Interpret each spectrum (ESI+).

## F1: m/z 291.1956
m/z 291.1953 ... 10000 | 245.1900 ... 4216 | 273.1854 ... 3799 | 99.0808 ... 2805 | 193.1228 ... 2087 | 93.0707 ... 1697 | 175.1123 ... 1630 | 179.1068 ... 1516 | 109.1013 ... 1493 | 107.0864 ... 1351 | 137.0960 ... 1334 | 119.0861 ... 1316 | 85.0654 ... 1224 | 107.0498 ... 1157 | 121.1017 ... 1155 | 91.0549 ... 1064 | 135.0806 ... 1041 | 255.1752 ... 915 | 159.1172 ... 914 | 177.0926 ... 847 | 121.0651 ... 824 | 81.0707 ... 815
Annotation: Ion formula C18H27O3+; adduct and structure open. tR 478 s.
Assigned peaks: 81.0707 = C6H9+; 85.0654 = C5H9O+; 91.0549 = C7H7+; 93.0707 = C7H9+; 99.0808 = C6H11O+; 107.0498 = C7H7O+; 107.0864 = C8H11+; 109.1013 = C8H13+; 119.0861 = C9H11+; 121.0651 = C8H9O+; 121.1017 = C9H13+; 135.0806 = C9H11O+; 137.0960 = C9H13O+; 159.1172 = C12H15+; 175.1123 = C12H15O+; 177.0926 = C11H13O2+; 179.1068 = C11H15O2+; 193.1228 = C12H17O2+; 245.1900 = C17H25O+; 255.1752 = C18H23O+; 273.1854 = C18H25O2+; 291.1953 = precursor

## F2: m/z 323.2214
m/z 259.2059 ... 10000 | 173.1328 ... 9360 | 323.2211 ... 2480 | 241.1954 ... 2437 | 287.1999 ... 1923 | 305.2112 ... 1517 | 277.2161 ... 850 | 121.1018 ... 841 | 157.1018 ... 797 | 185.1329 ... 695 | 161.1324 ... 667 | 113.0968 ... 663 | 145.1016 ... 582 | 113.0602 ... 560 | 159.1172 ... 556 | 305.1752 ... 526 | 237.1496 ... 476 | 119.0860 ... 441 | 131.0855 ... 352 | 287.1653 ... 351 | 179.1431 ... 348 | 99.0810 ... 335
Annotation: C19H31O4+; most likely C19H30O4 as [M+H]+. No structure assigned. tR 476 s.
Assigned peaks: 113.0602 = C6H9O2+; 113.0968 = C7H13O+; 119.0860 = C9H11+; 121.1018 = C9H13+; 145.1016 = C11H13+; 157.1018 = C12H13+; 159.1172 = C12H15+; 161.1324 = C12H17+; 173.1328 = C13H17+; 237.1496 = C14H21O3+; 241.1954 = C18H25+; 259.2059 = C18H27O+; 305.2112 = C19H29O3+; 323.2211 = precursor

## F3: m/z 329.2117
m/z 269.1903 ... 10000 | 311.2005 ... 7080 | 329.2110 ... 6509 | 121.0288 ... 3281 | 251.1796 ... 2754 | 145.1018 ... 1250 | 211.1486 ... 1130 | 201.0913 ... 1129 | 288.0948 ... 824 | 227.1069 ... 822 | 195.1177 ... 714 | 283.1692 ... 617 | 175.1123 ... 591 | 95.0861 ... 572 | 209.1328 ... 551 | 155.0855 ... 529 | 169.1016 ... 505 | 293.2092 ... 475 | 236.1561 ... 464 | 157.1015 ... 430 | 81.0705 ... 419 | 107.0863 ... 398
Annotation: Ion formula C21H29O3+; adduct and structure open. tR 472 s.
Assigned peaks: 81.0705 = C6H9+; 95.0861 = C7H11+; 121.0288 = C7H5O2+; 145.1018 = C11H13+; 155.0855 = C12H11+; 157.1015 = C12H13+; 169.1016 = C13H13+; 175.1123 = C12H15O+; 195.1177 = C15H15+; 201.0913 = C13H13O2+; 209.1328 = C16H17+; 211.1486 = C16H19+; 227.1069 = C15H15O2+; 251.1796 = C19H23+; 269.1903 = C19H25O+; 329.2110 = precursor

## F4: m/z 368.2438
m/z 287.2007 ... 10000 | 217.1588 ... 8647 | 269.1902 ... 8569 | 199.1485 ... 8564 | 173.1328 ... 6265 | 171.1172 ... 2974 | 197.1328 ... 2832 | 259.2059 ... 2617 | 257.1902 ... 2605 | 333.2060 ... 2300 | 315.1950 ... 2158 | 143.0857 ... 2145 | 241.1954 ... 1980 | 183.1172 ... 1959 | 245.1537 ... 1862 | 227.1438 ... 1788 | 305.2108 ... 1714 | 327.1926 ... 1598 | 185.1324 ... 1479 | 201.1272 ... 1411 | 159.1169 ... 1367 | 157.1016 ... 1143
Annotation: C20H34NO5+; most likely C20H30O5 as [M+NH4]+. No structure assigned. tR 482 s.
Assigned peaks: 143.0857 = C11H11+; 157.1016 = C12H13+; 159.1169 = C12H15+; 171.1172 = C13H15+; 173.1328 = C13H17+; 183.1172 = C14H15+; 185.1324 = C14H17+; 197.1328 = C15H17+; 199.1485 = C15H19+; 201.1272 = C14H17O+; 217.1588 = C15H21O+; 241.1954 = C18H25+; 257.1902 = C18H25O+; 259.2059 = C18H27O+; 269.1902 = C19H25O+; 287.2007 = C19H27O2+

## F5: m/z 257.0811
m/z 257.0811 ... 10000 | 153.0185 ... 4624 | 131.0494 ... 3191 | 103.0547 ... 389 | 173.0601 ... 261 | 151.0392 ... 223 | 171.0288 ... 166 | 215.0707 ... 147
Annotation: [M+H]+, C15H12O4, O=C1CC(c2ccccc2)Oc2cc(O)cc(O)c21, Pinocembrin [level 2]. tR 474 s.
Assigned peaks: 103.0547 = C8H7+; 131.0494 = C9H7O+; 151.0392 = C8H7O3+; 153.0185 = C7H5O4+; 173.0601 = C11H9O2+; 215.0707 = C13H11O3+; 257.0811 = precursor

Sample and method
Source: Mus musculus
MS platform: Q Exactive
Method: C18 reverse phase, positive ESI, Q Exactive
Material: feces
Health: healthy
Extract: methanol-water (4:1)
Data set: Mouse dietary study - iron supplementation and depletion
Repository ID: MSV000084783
